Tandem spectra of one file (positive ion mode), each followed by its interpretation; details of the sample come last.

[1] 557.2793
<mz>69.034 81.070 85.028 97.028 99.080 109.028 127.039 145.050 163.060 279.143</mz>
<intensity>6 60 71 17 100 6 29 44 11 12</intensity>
<ann>"C4H5O+" "C6H9+" "C4H5O2+" "C5H5O2+" "C6H11O+" "C6H5O2+" "C6H7O3+" "C6H9O4+" "C6H11O5+" "C12H23O7+"</ann>
Annotation: The ion is C24H45O14+. (p = 1.00). Retention 60 s.

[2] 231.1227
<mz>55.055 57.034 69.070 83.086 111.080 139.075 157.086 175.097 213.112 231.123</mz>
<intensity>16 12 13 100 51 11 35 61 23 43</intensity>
<ann>"C4H7+ (C7H12O5 lost)" "C3H5O+ (C8H14O4 lost)" "C5H9+ (C6H10O5 lost)" "C6H11+ (C5H8O5 lost)" "C7H11O+ (C4H8O4 lost)" "C8H11O2+ (C3H8O3 lost)" "C8H13O3+ (C3H6O2 lost)" "C8H15O4+ (C3H4O lost)" "C11H17O4+ (H2O lost)" "C11H19O5+ precursor"</ann>
Annotation: The ion is C11H19O5+. (p = 0.99). Retention 126 s.
Candidates for C11H18O5 [M+H]+, with the chance of each: 8-(oxiran-2-ylmethoxy)-8-oxooctanoic acid, O=C(O)CCCCCCC(=O)OCC1CO1, p=24%; O=C1CCCCCCC(=O)OC(CO)CO1 (in silico), p=3%; other, p=73%

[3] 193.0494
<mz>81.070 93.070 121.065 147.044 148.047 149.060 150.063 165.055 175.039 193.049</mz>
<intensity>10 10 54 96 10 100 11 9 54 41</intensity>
<ann>"" "C7H9+ (C3O4 lost)" "C8H9O+ (C2O3 lost)" "C9H7O2+ (CH2O2 lost)" "" "C9H9O2+ (CO2 lost)" "" "" "C10H7O3+ (H2O lost)" "C10H9O4+ precursor"</ann>
Annotation: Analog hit: 5-Hydroxy-2-methyl-1H-indole-3-carboxylic acid | Cc1[nH]c2ccc(O)cc2c1C(=O)O | [M+H]+ | delta +0.9840 | +O -HN. That gives C10H8O4 ([M+H]+). The link is tentative. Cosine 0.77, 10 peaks. Retention 153 s.

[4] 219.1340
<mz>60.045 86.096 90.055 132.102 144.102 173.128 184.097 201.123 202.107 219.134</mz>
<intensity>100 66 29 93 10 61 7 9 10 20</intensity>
<ann>"C2H6NO+ (C7H13NO3 lost)" "C5H12N+ (C4H7NO4 lost)" "C3H8NO2+ (C6H11NO2 lost)" "C6H14NO2+ (C3H5NO2 lost)" "" "C8H17N2O2+ (CH2O2 lost)" "C9H14NO3+ (H2O + NH3 lost)" "C9H17N2O3+ (H2O lost)" "C9H16NO4+ (NH3 lost)" "C9H19N2O4+ precursor"</ann>
Annotation: Putatively Serylleucine (C9H18N2O4, [M+H]+): CC(C)CC(NC(=O)C(N)CO)C(=O)O A positional isomer or stereoisomer could give the same spectrum. (Organic acids and derivatives > Carboxylic acids and derivatives). Retention 33 s.

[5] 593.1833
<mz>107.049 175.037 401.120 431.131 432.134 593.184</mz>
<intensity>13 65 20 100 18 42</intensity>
<ann>"C7H7O+" "C8H8NaO3+" "C19H22NaO8+ (C7H12O6 lost)" "C20H24NaO9+ (C6H10O5 lost)" "" "C26H34NaO14+ precursor"</ann>
Annotation: C26H34NaO14+; most likely C26H34O14 as [M+Na]+. No structure assigned. (p = 0.97). Retention 69 s.

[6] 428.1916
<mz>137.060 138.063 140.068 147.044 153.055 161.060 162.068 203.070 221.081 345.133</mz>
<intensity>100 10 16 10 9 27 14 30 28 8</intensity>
<ann>"C8H9O2+" "" "" "C9H7O2+" "C8H9O3+" "C10H9O2+" "C10H10O2+•" "C12H11O3+" "C12H13O4+" "C19H21O6+ (CH9NO3 lost)"</ann>
Annotation: C20H30NO9+; most likely C20H26O9 as [M+NH4]+. No structure assigned. (p = 0.97). Retention 56 s.
Candidates for C20H26O9 [M+NH4]+, with the chance of each: COc1cc(C(O)C(CO)Oc2ccc(C(O)C(O)CO)cc2OC)ccc1O, p=49%; other, p=51%

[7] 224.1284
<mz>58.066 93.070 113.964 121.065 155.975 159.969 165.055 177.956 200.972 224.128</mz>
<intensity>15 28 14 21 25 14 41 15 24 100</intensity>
<ann>"C3H8N+ (C9H10O3 lost)" "C7H9+ (C5H9NO3 lost)" "" "C8H9O+ (C4H9NO2 lost)" "" "" "C9H9O3+ (C3H9N lost)" "" "" "C12H18NO3+ precursor"</ann>
Annotation: The ion is C12H18NO3+. (p = 1.00). Retention 11 s.

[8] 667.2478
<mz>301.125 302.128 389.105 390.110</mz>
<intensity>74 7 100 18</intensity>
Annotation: No confident match or formula. Retention 48 s.

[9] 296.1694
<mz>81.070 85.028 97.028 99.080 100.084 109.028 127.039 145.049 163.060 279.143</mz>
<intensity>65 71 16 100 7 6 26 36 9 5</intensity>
<ann>"C6H9+" "C4H5O2+" "C5H5O2+ (C7H21NO5 lost)" "C6H11O+ (C6H15NO6 lost)" "" "C6H5O2+ (C6H21NO5 lost)" "C6H7O3+ (C6H19NO4 lost)" "C6H9O4+ (C6H17NO3 lost)" "C6H11O5+ (C6H15NO2 lost)" "C12H23O7+ (NH3 lost)"</ann>
Annotation: C12H26NO7+; most likely C12H22O7 as [M+NH4]+. No structure assigned. Class: Organooxygen compounds. (p = 0.96). Retention 55 s.
Candidates for C12H22O7 [M+NH4]+, with the chance of each: OCC1OC(OC2CCCCC2O)C(O)C(O)C1O (in silico), p=14%; OCC1OC(OC2CCC(O)CC2)C(O)C(O)C1O, p=10%; other, p=76%

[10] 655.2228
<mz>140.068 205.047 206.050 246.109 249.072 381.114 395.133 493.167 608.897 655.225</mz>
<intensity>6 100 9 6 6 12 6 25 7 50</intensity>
<ann>"" "C9H10NaO4+" "" "" "" "C16H22NaO9+" "" "C22H30NaO11+ (C6H10O5 lost)" "" "C28H40NaO16+ precursor"</ann>
Annotation: C28H40NaO16+; most likely C28H40O16 as [M+Na]+. No structure assigned. (p = 0.90). Retention 73 s.

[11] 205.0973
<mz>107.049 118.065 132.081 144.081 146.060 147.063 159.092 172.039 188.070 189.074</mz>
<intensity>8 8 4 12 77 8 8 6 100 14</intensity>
<ann>"" "C8H8N+ (C3H5NO2 lost)" "C9H10N+ (C2H3NO2 lost)" "C10H10N+ (CH3NO2 lost)" "C9H8NO+ (C2H5NO lost)" "" "C10H11N2+ (CH2O2 lost)" "" "C11H10NO2+ (NH3 lost)" ""</ann>
Annotation: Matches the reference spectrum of Tryptophan. Formula C11H12N2O2, ion [M+H]+, structure NC(Cc1c[nH]c2ccccc12)C(=O)O. Ambiguous: O=C(O)CNCc1c[nH]c2ccccc12 fits too. Belongs to Indoles and derivatives. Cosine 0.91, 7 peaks. Retention 55 s.

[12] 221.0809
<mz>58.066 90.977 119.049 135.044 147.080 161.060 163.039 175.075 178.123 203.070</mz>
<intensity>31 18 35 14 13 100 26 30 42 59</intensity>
<ann>"" "" "C8H7O+ (C4H6O3 lost)" "C8H7O2+ (C4H6O2 lost)" "C10H11O+ (C2H2O3 lost)" "C10H9O2+ (C2H4O2 lost)" "C9H7O3+ (C3H6O lost)" "C11H11O2+ (CH2O2 lost)" "" "C12H11O3+ (H2O lost)"</ann>
Annotation: The ion is C12H13O4+. (p = 1.00). Retention 73 s.

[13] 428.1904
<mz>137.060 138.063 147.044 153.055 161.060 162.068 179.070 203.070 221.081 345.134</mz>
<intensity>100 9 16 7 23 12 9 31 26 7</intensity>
<ann>"C8H9O2+" "" "C9H7O2+" "C8H9O3+" "C10H9O2+" "C10H10O2+•" "C10H11O3+" "C12H11O3+" "C12H13O4+" "C19H21O6+ (CH9NO3 lost)"</ann>
Annotation: C20H30NO9+; most likely C20H26O9 as [M+NH4]+. No structure assigned. (p = 0.96). Retention 71 s.
Candidates for C20H26O9 [M+NH4]+, with the chance of each: COc1cc(C(O)C(CO)Oc2ccc(C(O)C(O)CO)cc2OC)ccc1O, p=44%; other, p=56%

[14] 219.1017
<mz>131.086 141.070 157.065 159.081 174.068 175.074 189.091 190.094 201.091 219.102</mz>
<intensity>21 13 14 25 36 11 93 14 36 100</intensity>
<ann>"C10H11+ (C3H4O3 lost)" "C11H9+ (C2H6O3 lost)" "C11H9O+ (C2H6O2 lost)" "C11H11O+ (C2H4O2 lost)" "C11H10O2+•" "C11H11O2+ (C2H4O lost)" "C12H13O2+ (CH2O lost)" "" "C13H13O2+ (H2O lost)" "C13H15O3+ precursor"</ann>
Annotation: The ion is C13H15O3+. (p = 1.00). Retention 142 s.

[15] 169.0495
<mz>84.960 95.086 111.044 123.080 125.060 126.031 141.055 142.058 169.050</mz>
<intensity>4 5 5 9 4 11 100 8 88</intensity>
<ann>"" "" "C6H7O2+ (C2H2O2 lost)" "" "C7H9O2+ (CO2 lost)" "C6H6O3+•" "C7H9O3+ (CO lost)" "" "C8H9O4+ precursor"</ann>
Annotation: The ion is C8H9O4+. Class: Organooxygen compounds. May be an in-source fragment. (p = 1.00). Retention 87 s.

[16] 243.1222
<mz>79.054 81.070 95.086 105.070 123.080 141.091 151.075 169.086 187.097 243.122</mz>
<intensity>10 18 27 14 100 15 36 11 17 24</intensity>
<ann>"C6H7+ (C6H12O5 lost)" "C6H9+ (C6H10O5 lost)" "C7H11+ (C5H8O5 lost)" "C8H9+ (C4H10O5 lost)" "C8H11O+ (C4H8O4 lost)" "C8H13O2+ (C4H6O3 lost)" "C9H11O2+ (C3H8O3 lost)" "C9H13O3+ (C3H6O2 lost)" "C9H15O4+ (C3H4O lost)" "C12H19O5+ precursor"</ann>
Annotation: The ion is C12H19O5+. (p = 0.99). Retention 112 s.

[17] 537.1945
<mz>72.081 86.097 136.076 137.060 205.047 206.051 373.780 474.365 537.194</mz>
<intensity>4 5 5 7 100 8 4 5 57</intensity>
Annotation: No confident match or formula. Retention 83 s.

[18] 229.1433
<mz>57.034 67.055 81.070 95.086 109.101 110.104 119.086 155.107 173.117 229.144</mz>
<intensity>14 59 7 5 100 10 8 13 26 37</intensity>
<ann>"C3H5O+ (C9H16O3 lost)" "C5H7+ (C7H14O4 lost)" "C6H9+ (C6H12O4 lost)" "C7H11+ (C5H10O4 lost)" "C8H13+ (C4H8O4 lost)" "" "C9H11+ (C3H10O4 lost)" "C9H15O2+ (C3H6O2 lost)" "C9H17O3+ (C3H4O lost)" "C12H21O4+ precursor"</ann>
Annotation: C12H21O4+; most likely C12H20O4 as [M+H]+. No structure assigned. (p = 0.96). Retention 155 s.

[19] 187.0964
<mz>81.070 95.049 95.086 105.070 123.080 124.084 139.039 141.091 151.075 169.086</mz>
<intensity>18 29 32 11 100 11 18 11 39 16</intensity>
<ann>"C6H9+ (C3H6O4 lost)" "C6H7O+ (C3H8O3 lost)" "C7H11+ (C2H4O4 lost)" "C8H9+ (CH6O4 lost)" "C8H11O+ (CH2O2 + H2O lost)" "" "C7H7O3+ (C2H8O lost)" "C8H13O2+ (CH2O2 lost)" "C9H11O2+ (2 H2O lost)" "C9H13O3+ (H2O lost)"</ann>
Annotation: The ion is C9H15O4+. (p = 1.00). Retention 111 s.

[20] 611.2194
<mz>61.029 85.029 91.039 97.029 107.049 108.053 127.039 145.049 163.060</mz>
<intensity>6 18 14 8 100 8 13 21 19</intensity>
<ann>"C2H5O2+" "C4H5O2+" "C3H7O3+" "C5H5O2+" "C7H7O+" "" "C6H7O3+" "C6H9O4+" "C6H11O5+"</ann>
Annotation: The ion is C25H39O17+. Class: Organooxygen compounds. (p = 0.97). Retention 77 s.

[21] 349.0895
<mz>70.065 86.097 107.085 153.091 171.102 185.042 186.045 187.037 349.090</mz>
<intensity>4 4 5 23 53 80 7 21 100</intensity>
<ann>"" "" "C8H11+" "C9H13O2+ (C6H5NaO6 lost)" "C9H15O3+ (C6H3NaO5 lost)" "C6H10NaO5+ (C9H8O3 lost)" "" "C9H8NaO3+ (C6H10O5 lost)" "C15H18NaO8+ precursor"</ann>
Annotation: C15H18NaO8+; most likely C15H18O8 as [M+Na]+. No structure assigned. Another ion of the same compound would help confirm this. (p = 0.90). Retention 100 s.

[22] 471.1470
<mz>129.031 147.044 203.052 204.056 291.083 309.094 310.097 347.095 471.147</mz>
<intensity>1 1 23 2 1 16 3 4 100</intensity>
<ann>"C7H6NaO+" "C9H7O2+" "C6H12NaO6+" "" "C13H16NaO6+ (C6H12O6 lost)" "C13H18NaO7+ (C6H10O5 lost)" "" "C12H20NaO10+ (C7H8O2 lost)" "C19H28NaO12+ precursor"</ann>
Annotation: C19H28NaO12+; most likely C19H28O12 as [M+Na]+. No structure assigned. Class: Organooxygen compounds. (p = 0.98). Retention 51 s.

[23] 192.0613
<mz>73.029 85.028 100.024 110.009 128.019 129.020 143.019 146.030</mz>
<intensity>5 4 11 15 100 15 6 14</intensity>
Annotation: Not annotated. Retention 14 s.

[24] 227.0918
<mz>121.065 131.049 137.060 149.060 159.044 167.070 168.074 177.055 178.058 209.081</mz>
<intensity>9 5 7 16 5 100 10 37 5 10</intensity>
<ann>"C8H9O+ (C3H6O4 lost)" "C9H7O+ (C2H8O4 lost)" "C8H9O2+ (C3H6O3 lost)" "C9H9O2+ (C2H6O3 lost)" "C10H7O2+ (CH8O3 lost)" "C9H11O3+ (C2H4O2 lost)" "" "C10H9O3+ (CH6O2 lost)" "" "C11H13O4+ (H2O lost)"</ann>
Annotation: C11H15O5+; most likely C11H14O5 as [M+H]+. No structure assigned. (p = 0.98). Retention 100 s.

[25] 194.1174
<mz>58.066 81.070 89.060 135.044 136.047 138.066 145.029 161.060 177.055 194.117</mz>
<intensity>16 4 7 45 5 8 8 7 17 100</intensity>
<ann>"C3H8N+ (C8H8O2 lost)" "C6H9+ (C5H7NO2 lost)" "" "C8H7O2+ (C3H9N lost)" "" "" "" "" "" "C11H16NO2+ precursor"</ann>
Annotation: The ion is C11H16NO2+. (p = 1.00). Retention 89 s.
Candidates for C11H16NO2 [M]+, with the chance of each: (4-carboxyphenyl)methyl-trimethylazanium, C[N+](C)(C)Cc1ccc(C(=O)O)cc1, p=30%; (3-carboxyphenyl)methyl-trimethylazanium, C[N+](C)(C)Cc1cccc(C(=O)O)c1, p=4%; other, p=66%

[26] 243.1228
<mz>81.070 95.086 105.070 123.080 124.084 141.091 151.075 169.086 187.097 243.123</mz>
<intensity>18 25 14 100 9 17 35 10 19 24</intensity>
<ann>"C6H9+ (C6H10O5 lost)" "C7H11+ (C5H8O5 lost)" "C8H9+ (C4H10O5 lost)" "C8H11O+ (C4H8O4 lost)" "" "C8H13O2+ (C4H6O3 lost)" "C9H11O2+ (C3H8O3 lost)" "C9H13O3+ (C3H6O2 lost)" "C9H15O4+ (C3H4O lost)" "C12H19O5+ precursor"</ann>
Annotation: The ion is C12H19O5+. (p = 0.99). Retention 122 s.

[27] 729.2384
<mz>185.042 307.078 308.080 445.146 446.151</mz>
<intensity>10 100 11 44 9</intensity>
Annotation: No confident match or formula. Retention 81 s.

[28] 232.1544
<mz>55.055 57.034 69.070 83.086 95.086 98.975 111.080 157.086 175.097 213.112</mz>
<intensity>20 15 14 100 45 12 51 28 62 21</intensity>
<ann>"C4H7+ (C7H15NO4 lost)" "C3H5O+ (C8H17NO3 lost)" "C5H9+ (C6H13NO4 lost)" "C6H11+ (C5H11NO4 lost)" "C7H11+ (C4H11NO4 lost)" "" "C7H11O+ (C4H11NO3 lost)" "C8H13O3+ (C3H9NO lost)" "C8H15O4+ (C3H7N lost)" ""</ann>
Annotation: C11H22NO4+; most likely C11H18O4 as [M+NH4]+. No structure assigned. (p = 0.94). Retention 124 s.
Candidates for C11H18O4 [M+NH4]+, with the chance of each: 2-methyl-1,4-dioxacyclododecane-5,12-dione, CC1COC(=O)CCCCCCC(=O)O1, p=7%; 1,5-dioxacyclotridecane-6,13-dione, O=C1CCCCCCC(=O)OCCCO1, p=5%; other, p=88%

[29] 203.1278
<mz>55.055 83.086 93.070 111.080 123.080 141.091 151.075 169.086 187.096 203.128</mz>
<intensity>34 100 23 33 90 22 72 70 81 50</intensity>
<ann>"C4H7+ (C6H12O4 lost)" "C6H11+ (C4H8O4 lost)" "C7H9+ (C3H10O4 lost)" "C7H11O+ (C3H8O3 lost)" "C8H11O+ (C2H8O3 lost)" "C8H13O2+ (C2H6O2 lost)" "C9H11O2+ (CH8O2 lost)" "C9H13O3+ (CH6O lost)" "C9H15O4+ (CH4 lost)" "C10H19O4+ precursor"</ann>
Annotation: The ion is C10H19O4+. (p = 0.98). Retention 109 s.

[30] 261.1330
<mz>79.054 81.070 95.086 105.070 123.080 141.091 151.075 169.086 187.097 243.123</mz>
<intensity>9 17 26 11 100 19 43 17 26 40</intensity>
<ann>"C6H7+ (C6H14O6 lost)" "C6H9+ (C6H12O6 lost)" "C7H11+ (C5H10O6 lost)" "C8H9+ (C4H12O6 lost)" "C8H11O+ (C4H10O5 lost)" "C8H13O2+ (C4H8O4 lost)" "C9H11O2+ (C3H10O4 lost)" "C9H13O3+ (C3H8O3 lost)" "C9H15O4+ (C3H6O2 lost)" "C12H19O5+ (H2O lost)"</ann>
Annotation: The ion is C12H21O6+. (p = 0.99). Retention 114 s.

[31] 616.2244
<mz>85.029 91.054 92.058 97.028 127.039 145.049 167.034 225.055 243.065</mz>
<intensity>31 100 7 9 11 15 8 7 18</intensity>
<ann>"C4H5O2+" "C7H7+" "" "C5H5O2+" "C6H7O3+" "C6H9O4+" "C8H7O4+" "C14H9O3+" "C14H11O4+"</ann>
Annotation: C27H38NO15+; most likely C27H34O15 as [M+NH4]+. No structure assigned. Class: Organooxygen compounds. (p = 0.98). Retention 156 s.

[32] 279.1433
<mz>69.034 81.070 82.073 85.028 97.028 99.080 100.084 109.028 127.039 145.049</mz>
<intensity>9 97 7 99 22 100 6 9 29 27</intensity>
<ann>"C4H5O+" "C6H9+ (C6H14O7 lost)" "" "C4H5O2+ (C8H18O5 lost)" "C5H5O2+ (C7H18O5 lost)" "C6H11O+ (C6H12O6 lost)" "" "C6H5O2+ (C6H18O5 lost)" "C6H7O3+ (C6H16O4 lost)" "C6H9O4+ (C6H14O3 lost)"</ann>
Annotation: C12H23O7+; most likely C12H22O7 as [M+H]+. No structure assigned. Class: Organooxygen compounds. (p = 0.95). Retention 61 s.
Candidates for C12H22O7 [M+H]+, with the chance of each: OCC1OC(OC2CCC(O)CC2)C(O)C(O)C1O, p=14%; OCC1OC(OC2CCCCC2O)C(O)C(O)C1O (in silico), p=9%; other, p=77%

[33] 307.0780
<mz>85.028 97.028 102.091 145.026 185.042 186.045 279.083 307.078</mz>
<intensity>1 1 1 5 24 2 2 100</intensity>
<ann>"C4H5O2+" "C5H5O2+" "" "C7H6NaO2+ (C6H10O5 lost)" "C6H10NaO5+ (C7H6O2 lost)" "" "C12H16NaO6+ (CO lost)" "C13H16NaO7+ precursor"</ann>
Annotation: The ion is C13H16NaO7+. Class: Organooxygen compounds. (p = 0.97). Retention 80 s.

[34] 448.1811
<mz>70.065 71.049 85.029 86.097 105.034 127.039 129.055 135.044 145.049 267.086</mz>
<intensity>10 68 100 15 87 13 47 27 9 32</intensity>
<ann>"" "C4H7O+" "C4H5O2+" "" "C7H5O+" "C6H7O3+" "C6H9O3+" "C8H7O2+" "C6H9O4+" "C13H15O6+ (C6H15NO5 lost)"</ann>
Annotation: C19H30NO11+; most likely C19H26O11 as [M+NH4]+. No structure assigned. Class: Organooxygen compounds. (p = 0.98). Retention 108 s.

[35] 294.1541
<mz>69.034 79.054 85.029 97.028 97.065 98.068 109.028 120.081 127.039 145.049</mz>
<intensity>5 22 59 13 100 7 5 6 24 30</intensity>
<ann>"C4H5O+" "C6H7+" "C4H5O2+" "C5H5O2+ (C7H19NO5 lost)" "C6H9O+ (C6H15NO6 lost)" "" "C6H5O2+ (C6H19NO5 lost)" "" "C6H7O3+ (C6H17NO4 lost)" "C6H9O4+ (C6H15NO3 lost)"</ann>
Annotation: C12H24NO7+; most likely C12H20O7 as [M+NH4]+. No structure assigned. Class: Organooxygen compounds. (p = 0.98). Retention 37 s.
Candidates for C12H20O7 [M+NH4]+, with the chance of each: O=C1CCC(OC2OC(CO)C(O)C(O)C2O)CC1, p=7%; OCC1OC(OC2CC=CCC2O)C(O)C(O)C1O (in silico), p=6%; other, p=87%

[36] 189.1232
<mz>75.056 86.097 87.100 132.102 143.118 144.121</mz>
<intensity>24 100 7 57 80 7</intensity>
<ann>"C2H7N2O+ (C6H10O2 lost)" "C5H12N+ (C3H5NO3 lost)" "" "C6H14NO2+ (C2H3NO lost)" "C7H15N2O+ (CH2O2 lost)" ""</ann>
Annotation: C8H17N2O3+; most likely C8H16N2O3 as [M+H]+. No structure assigned. Class: Carboxylic acids and derivatives. (p = 0.96). Retention 34 s.
Candidates for C8H16N2O3 [M+H]+, with the chance of each: Gly-Ile, CCC(C)C(NC(=O)CN)C(=O)O, p=15%; Gly-Leu, CC(C)CC(NC(=O)CN)C(=O)O, p=12%; other, p=73%

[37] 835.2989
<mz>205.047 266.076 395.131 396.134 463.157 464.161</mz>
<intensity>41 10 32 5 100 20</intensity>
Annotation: Not annotated. Retention 102 s.

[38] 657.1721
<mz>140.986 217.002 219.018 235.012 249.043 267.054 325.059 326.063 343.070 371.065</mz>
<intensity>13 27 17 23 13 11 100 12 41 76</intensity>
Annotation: No confident match or formula. Retention 59 s.

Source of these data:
Organism or sample type: Mus musculus
Mass spectrometer: Q Exactive
Study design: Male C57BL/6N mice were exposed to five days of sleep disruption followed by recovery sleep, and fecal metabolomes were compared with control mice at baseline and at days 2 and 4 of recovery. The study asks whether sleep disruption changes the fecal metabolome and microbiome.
Strain: C57BL/6N
Method: C18 UHPLC, Q Exactive, positive mode
Material: feces
Title: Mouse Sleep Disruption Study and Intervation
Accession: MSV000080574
